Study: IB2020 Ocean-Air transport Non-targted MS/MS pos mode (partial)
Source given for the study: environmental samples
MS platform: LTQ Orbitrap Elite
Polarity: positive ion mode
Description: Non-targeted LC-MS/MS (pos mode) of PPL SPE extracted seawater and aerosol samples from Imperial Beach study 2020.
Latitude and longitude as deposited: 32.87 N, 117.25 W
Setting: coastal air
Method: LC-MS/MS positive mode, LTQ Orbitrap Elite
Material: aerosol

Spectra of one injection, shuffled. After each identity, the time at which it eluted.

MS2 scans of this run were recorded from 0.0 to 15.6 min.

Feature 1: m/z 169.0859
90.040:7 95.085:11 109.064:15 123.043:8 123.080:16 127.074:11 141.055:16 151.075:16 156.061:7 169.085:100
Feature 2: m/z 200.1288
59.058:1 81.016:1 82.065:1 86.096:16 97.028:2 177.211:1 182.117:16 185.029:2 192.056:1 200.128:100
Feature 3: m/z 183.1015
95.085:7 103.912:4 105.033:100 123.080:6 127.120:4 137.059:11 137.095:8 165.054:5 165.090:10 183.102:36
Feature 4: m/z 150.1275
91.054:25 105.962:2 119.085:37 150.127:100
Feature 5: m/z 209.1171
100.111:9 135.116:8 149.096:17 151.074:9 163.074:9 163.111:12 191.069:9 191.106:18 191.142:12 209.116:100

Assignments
1 (169.0859): Composition C9H13O3+; not identified further. RT 0.5 min.
Structure candidates for C9H12O3 [M+H]+, most likely first: 4-methyl-2-oxaspiro[4.4]nonane-1,9-dione, CC1COC(=O)C12CCCC2=O, p=0.11 | something else, p=0.89
Fragment ions: 95.085: C7H11+ | 109.064: C7H9O+ | 123.043: C7H7O2+ | 123.080: C8H11O+ | 127.074: C7H11O2+ | 141.055: C7H9O3+ | 151.075: C9H11O2+ | 169.085: precursor
2 (200.1288): Composition C10H18NO3+; not identified further. RT 0.9 min.
Fragment ions: 82.065: C5H8N+ | 86.096: C5H12N+ | 97.028: C5H5O2+ | 182.117: C10H16NO2+ | 200.128: precursor
3 (183.1015): C10H15O3+; most likely C10H14O3 as [M+H]+. No structure assigned. RT 0.3 min.
Fragment ions: 95.085: C7H11+ | 105.033: C7H5O+ | 123.080: C8H11O+ | 137.059: C8H9O2+ | 137.095: C9H13O+ | 165.090: C10H13O2+ | 183.102: precursor
4 (150.1275): Composition C10H16N+; not identified further. RT 0.7 min.
Fragment ions: 91.054: C7H7+ | 119.085: C9H11+ | 150.127: precursor
5 (209.1171): Composition C12H17O3+; not identified further. RT 0.8 min.
Structure candidates for C12H16O3 [M+H]+, most likely first: Anisyl butyrate, CCCC(=O)OCc1ccc(OC)cc1, p=0.17 | something else, p=0.83
Fragment ions: 135.116: C10H15+ | 149.096: C10H13O+ | 151.074: C9H11O2+ | 163.111: C11H15O+ | 191.106: C12H15O2+ | 209.116: precursor
